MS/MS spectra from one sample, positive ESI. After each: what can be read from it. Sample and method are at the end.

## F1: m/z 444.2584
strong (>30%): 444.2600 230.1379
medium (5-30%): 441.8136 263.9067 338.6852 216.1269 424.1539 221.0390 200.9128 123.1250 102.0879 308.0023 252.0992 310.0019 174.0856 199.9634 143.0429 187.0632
Not annotated. Retention 3.1 min.

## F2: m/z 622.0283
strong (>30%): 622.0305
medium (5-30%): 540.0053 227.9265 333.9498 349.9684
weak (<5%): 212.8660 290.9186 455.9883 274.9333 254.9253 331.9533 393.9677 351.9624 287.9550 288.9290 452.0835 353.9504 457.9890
No annotation. Retention 3.2 min.

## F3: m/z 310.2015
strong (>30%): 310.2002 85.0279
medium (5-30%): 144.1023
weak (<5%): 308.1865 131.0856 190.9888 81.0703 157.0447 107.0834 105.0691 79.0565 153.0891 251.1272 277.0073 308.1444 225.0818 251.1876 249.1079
[M+H]+ of CAR 10:3, C17H27NO4 (rule-based lipid annotation). Retention 3.4 min.
Peaks: 310.2002 C17H28NO4+ (precursor); 251.1272 C14H19O4+ (loss of C3H9N); 144.1023 C7H14NO2+; 131.0856 C10H11+; 105.0691 C8H9+; 85.0279 C4H5O2+; 81.0703 C6H9+

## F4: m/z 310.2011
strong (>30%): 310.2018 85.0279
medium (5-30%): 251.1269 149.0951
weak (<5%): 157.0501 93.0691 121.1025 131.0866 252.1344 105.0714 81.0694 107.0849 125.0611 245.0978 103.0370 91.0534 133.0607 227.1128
Ion formula C17H28NO4+; adduct and structure open. Likely class: Fatty Acyls. Estimated probability 1.00. Retention 3.4 min.
Peaks: 310.2018 C17H28NO4+ (precursor); 251.1269 C14H19O4+ (loss of C3H9N); 149.0951 C10H13O+; 107.0849 C8H11+; 93.0691 C7H9+; 91.0534 C7H7+; 85.0279 C4H5O2+; 81.0694 C6H9+

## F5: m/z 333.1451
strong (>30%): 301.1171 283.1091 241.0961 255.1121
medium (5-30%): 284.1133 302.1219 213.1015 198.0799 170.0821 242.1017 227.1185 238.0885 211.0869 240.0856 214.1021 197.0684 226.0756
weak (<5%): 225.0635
Ion C17H21N2O5+, likely [M+H]+ of C17H20N2O5; structure open. Estimated probability 0.94. Retention 3.4 min.
Peaks: 301.1171 C16H17N2O4+ (loss of CH4O); 255.1121 C15H15N2O2+ (loss of C2H6O3); 241.0961 C14H13N2O2+ (loss of C3H8O3); 240.0856 C11H14NO5+ (loss of C6H7N); 213.1015 C13H13N2O+

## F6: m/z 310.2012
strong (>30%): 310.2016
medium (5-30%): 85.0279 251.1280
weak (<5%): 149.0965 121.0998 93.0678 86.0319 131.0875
acylcarnitine; CAR 10:3; C17H27NO4; [M+H]+. Retention 3.7 min.
Peaks: 310.2016 C17H28NO4+ (precursor); 149.0965 C10H13O+; 121.0998 C9H13+; 85.0279 C4H5O2+

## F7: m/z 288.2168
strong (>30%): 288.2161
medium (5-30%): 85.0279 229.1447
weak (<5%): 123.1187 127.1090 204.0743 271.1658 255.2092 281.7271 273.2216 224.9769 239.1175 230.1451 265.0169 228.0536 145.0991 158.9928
Ion formula C15H30NO4+; adduct and structure open. Likely class: Fatty Acyls. Estimated probability 1.00. Retention 3.7 min.
Peaks: 288.2161 C15H30NO4+ (precursor); 85.0279 C4H5O2+

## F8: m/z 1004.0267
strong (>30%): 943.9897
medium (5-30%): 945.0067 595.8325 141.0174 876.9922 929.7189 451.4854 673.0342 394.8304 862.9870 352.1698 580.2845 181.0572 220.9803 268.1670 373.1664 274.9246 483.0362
No annotation. Retention 4.0 min.

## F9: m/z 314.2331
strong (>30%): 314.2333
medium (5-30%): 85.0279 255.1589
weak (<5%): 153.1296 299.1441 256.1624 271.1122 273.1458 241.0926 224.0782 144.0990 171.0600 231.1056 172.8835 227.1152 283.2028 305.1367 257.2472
Ion formula C17H32NO4+; adduct and structure open. Likely class: Fatty Acyls. Estimated probability 0.99. Retention 4.3 min.
Peaks: 314.2333 C17H32NO4+ (precursor); 255.1589 C14H23O4+ (loss of C3H9N); 85.0279 C4H5O2+

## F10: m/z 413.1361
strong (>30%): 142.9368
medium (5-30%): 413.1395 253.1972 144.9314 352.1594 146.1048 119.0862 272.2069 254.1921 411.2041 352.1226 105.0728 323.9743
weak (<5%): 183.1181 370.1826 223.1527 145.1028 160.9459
No annotation. Retention 4.4 min.

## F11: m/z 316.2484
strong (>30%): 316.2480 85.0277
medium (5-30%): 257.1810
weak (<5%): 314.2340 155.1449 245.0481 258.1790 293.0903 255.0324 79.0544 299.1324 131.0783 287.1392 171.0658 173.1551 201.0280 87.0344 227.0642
Ion formula C17H34NO4+; adduct and structure open. Likely class: Fatty Acyls. Estimated probability 1.00. Retention 4.8 min.
Peaks: 316.2480 C17H34NO4+ (precursor); 85.0277 C4H5O2+; 79.0544 C6H7+

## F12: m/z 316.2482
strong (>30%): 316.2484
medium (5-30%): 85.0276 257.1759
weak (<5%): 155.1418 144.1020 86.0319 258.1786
Ion formula C17H34NO4+; adduct and structure open. Likely class: Fatty Acyls. Estimated probability 1.00. Retention 4.9 min.
Peaks: 316.2484 C17H34NO4+ (precursor); 155.1418 C10H19O+; 144.1020 C7H14NO2+; 85.0276 C4H5O2+

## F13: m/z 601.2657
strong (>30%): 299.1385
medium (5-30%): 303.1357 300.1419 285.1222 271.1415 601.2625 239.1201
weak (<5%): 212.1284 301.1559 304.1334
Ion formula C33H37N4O7+; adduct and structure open. Likely class: Tetrapyrroles and derivatives. Estimated probability 0.95. Retention 5.3 min.
Peaks: 601.2625 C33H37N4O7+ (precursor); 299.1385 C17H19N2O3+; 285.1222 C16H17N2O3+

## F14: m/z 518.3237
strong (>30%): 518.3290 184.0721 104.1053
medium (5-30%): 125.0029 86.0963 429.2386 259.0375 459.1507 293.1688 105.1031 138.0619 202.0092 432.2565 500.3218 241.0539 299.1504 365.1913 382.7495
Level 3: LPC 18:3 | C26H48NO7P | [M+H]+. The chain is known only by its carbons and double bonds. Retention 5.5 min.
Peaks: 429.2386 C22H38O6P+ (loss of C4H11NO); 184.0721 C5H15NO4P+; 86.0963 C5H12N+

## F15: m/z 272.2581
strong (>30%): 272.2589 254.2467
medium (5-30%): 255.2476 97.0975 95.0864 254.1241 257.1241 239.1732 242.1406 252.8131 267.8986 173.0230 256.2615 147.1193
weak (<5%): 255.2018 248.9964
Ion formula C16H34NO2+; adduct and structure open. Estimated probability 0.99. Retention 5.6 min.
Peaks: 272.2589 C16H34NO2+ (precursor); 254.2467 C16H32NO+ (loss of H2O)
Possible structures for C16H33NO2 [M+H]+ (probability): 5% 3-dehydrohexadecasphinganine, CCCCCCCCCCCCCC(=O)C(N)CO; 5% 14-(dimethylamino)tetradecanoic acid, CN(C)CCCCCCCCCCCCCC(=O)O; 3% 2-hydroxyhexadecanamide, CCCCCCCCCCCCCCC(O)C(N)=O (in silico); 87% something else

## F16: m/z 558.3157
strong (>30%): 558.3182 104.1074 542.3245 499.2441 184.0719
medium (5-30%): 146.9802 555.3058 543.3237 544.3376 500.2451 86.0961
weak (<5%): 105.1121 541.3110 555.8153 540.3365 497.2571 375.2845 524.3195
Unassigned. Retention 5.6 min.

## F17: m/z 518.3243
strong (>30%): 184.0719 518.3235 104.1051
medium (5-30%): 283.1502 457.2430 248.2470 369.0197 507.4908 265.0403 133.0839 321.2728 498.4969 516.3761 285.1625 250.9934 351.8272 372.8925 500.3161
[M+H]+ of LPC 18:3, C26H48NO7P (rule-based lipid annotation). Retention 5.6 min.
Peaks: 518.3235 C26H49NO7P+ (precursor); 184.0719 C5H15NO4P+

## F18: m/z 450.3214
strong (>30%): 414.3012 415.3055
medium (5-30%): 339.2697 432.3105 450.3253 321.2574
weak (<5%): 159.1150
Glycoursodeoxycholic acid, C26H43NO5, [M+H]+, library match (level 2). SMILES CC(CCC(=O)NCC(=O)O)C1CCC2C3C(O)CC4CC(O)CCC4(C)C3CCC12C. Retention 5.7 min.
Peaks: 432.3105 C26H42NO4+ (loss of H2O); 321.2574 C24H33+

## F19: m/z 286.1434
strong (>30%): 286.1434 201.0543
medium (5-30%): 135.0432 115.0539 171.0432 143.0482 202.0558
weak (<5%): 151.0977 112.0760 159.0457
[M+H]+, C17H19NO3, C1CCCCN1C(=O)C=CC=Cc1ccc2c(c1)OCO2, Piperine [level 2]. Retention 5.7 min.
Peaks: 286.1434 C17H20NO3+ (precursor); 201.0543 C12H9O3+ (loss of C5H11N); 171.0432 C11H7O2+; 143.0482 C10H7O+; 135.0432 C8H7O2+; 115.0539 C9H7+; 112.0760 C6H10NO+

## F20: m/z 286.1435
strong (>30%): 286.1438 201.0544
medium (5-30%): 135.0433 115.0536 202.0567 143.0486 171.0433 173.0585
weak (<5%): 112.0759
[M+H]+ of Piperine (C17H19NO3); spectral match. O=C(C=CC=Cc1ccc2c(c1)OCO2)N1CCCCC1. Compound class: Alkaloids and derivatives. Retention 5.8 min.
Peaks: 286.1438 C17H20NO3+ (precursor); 201.0544 C12H9O3+ (loss of C5H11N); 173.0585 C11H9O2+; 171.0433 C11H7O2+; 143.0486 C10H7O+; 135.0433 C8H7O2+; 115.0536 C9H7+; 112.0759 C6H10NO+

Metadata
Organism: Homo sapiens
Mass spectrometer: maXis 4G
Preparation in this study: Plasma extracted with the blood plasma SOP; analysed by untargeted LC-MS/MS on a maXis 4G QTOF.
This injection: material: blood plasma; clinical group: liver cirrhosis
Title: Nobel twin study blood plasma
Tags: blood, serum, twins, NAFLD, Cirrhosis
